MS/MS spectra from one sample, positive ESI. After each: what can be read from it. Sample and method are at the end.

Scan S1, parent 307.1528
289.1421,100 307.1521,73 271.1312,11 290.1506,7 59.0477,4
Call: Ion formula probably C17H23O5+. (p = 0.73). It comes off at 3.0 min.
Chance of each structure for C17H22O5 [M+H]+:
  5-Oxolasiodiplodin, COc1cc(O)cc2c1C(=O)OC(C)CC(=O)CCCCC2, p=0.20
  CCCCc1c(C(=O)O)c(C)c(C(=O)O)c(OC)c1C1CC1, p=0.04
  not listed, p=0.76
Peak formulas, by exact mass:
  59.0477 C3H7O+
  271.1312 C17H19O3+
  289.1421 C17H21O4+
  307.1521 C17H23O5+ precursor

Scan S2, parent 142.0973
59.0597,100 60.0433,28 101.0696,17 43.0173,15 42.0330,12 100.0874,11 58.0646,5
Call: Ion C6H12N3O+, likely [M+H]+ of C6H11N3O; structure open. (p = 0.91). It comes off at 3.0 min.
Peak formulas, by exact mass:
  42.0330 C2H4N+
  43.0173 C2H3O+
  58.0646 C3H8N+
  59.0597 C2H7N2+
  60.0433 C2H6NO+
  100.0874 C4H10N3+
  101.0696 C4H9N2O+

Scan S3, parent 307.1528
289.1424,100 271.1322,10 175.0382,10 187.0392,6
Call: Ion C17H23O5+, likely [M+H]+ of C17H22O5; structure open. (p = 0.96). It comes off at 3.1 min.
Peak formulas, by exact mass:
  175.0382 C10H7O3+
  271.1322 C17H19O3+
  289.1424 C17H21O4+

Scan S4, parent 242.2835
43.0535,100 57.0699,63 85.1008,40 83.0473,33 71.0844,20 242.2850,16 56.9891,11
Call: The ion is C16H36N+. (p = 1.00). It comes off at 3.2 min.
Peak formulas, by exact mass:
  43.0535 C3H7+
  57.0699 C4H9+
  71.0844 C5H11+
  85.1008 C6H13+
  242.2850 C16H36N+ precursor

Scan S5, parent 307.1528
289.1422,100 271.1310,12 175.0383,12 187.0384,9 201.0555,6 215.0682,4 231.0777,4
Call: Ion C17H23O5+, likely [M+H]+ of C17H22O5; structure open. (p = 0.95). It comes off at 3.1 min.
Peak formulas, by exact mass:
  175.0383 C10H7O3+
  271.1310 C17H19O3+
  289.1422 C17H21O4+

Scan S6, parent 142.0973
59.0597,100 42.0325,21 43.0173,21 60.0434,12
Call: Ion C6H12N3O+, likely [M+H]+ of C6H11N3O; structure open. (p = 0.93). It comes off at 3.1 min.
Peak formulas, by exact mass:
  42.0325 C2H4N+
  43.0173 C2H3O+
  59.0597 C2H7N2+
  60.0434 C2H6NO+

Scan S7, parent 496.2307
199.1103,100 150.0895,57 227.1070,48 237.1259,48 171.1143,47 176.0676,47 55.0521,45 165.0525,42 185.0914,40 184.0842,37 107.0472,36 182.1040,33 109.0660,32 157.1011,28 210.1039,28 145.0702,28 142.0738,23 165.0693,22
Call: The ion is C28H34NO7+. (p = 0.91). It comes off at 3.0 min.
Peak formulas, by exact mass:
  107.0472 C7H7O+
  109.0660 C7H9O+
  150.0895 C9H12NO+
  157.1011 C12H13+
  165.0525 C9H9O3+
  165.0693 C13H9+
  171.1143 C13H15+
  199.1103 C14H15O+
  227.1070 C15H15O2+
  237.1259 C17H17O+

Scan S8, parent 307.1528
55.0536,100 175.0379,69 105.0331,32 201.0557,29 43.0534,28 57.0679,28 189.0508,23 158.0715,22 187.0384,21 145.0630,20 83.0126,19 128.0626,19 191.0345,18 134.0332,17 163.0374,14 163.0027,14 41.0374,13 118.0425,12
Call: Ion C17H23O5+, likely [M+H]+ of C17H22O5; structure open. (p = 0.97). It comes off at 3.1 min.
Chance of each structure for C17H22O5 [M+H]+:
  CCCCCCCC1CC2=CC(=O)C(C(=O)O)=C(O)C2=CO1, p=0.31
  not listed, p=0.69
Peak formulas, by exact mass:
  41.0374 C3H5+
  43.0534 C3H7+
  55.0536 C4H7+
  57.0679 C4H9+
  83.0126 C4H3O2+
  105.0331 C7H5O+
  145.0630 C10H9O+
  163.0374 C9H7O3+
  175.0379 C10H7O3+
  191.0345 C10H7O4+

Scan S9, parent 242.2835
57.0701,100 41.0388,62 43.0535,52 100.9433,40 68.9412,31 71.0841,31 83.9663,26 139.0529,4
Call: The ion is C16H36N+. Likely class: Organonitrogen compounds. (p = 1.00). It comes off at 3.2 min.
Peak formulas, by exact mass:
  41.0388 C3H5+
  43.0535 C3H7+
  57.0701 C4H9+
  71.0841 C5H11+

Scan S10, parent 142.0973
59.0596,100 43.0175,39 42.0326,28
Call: Ion C6H12N3O+, likely [M+H]+ of C6H11N3O; structure open. (p = 0.93). It comes off at 3.0 min.
Peak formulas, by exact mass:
  42.0326 C2H4N+
  43.0175 C2H3O+
  59.0596 C2H7N2+

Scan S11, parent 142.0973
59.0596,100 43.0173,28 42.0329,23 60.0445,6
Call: Ion C6H12N3O+, likely [M+H]+ of C6H11N3O; structure open. (p = 0.93). It comes off at 3.0 min.
Peak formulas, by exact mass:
  42.0329 C2H4N+
  43.0173 C2H3O+
  59.0596 C2H7N2+
  60.0445 C2H6NO+

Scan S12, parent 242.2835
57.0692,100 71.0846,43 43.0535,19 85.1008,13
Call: The ion is C16H36N+. (p = 1.00). It comes off at 3.1 min.
Peak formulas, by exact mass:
  43.0535 C3H7+
  57.0692 C4H9+
  71.0846 C5H11+
  85.1008 C6H13+

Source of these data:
Organism: Penicillium atrosanguineum
Instrument: 6545 Q-TOF LC/MS
Preparation in this study: Cultures grown 11 days at 25 C, extracted with methanol or diluted in acetonitrile, analysed by LC-MS on an Agilent 6545 Q-TOF.
Study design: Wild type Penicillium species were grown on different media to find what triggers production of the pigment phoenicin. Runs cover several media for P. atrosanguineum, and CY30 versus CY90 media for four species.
Sample: extract: methanol 1:1; strain: 34669; genotype: wild type; time: 11 days; medium: MEA-OX
Study: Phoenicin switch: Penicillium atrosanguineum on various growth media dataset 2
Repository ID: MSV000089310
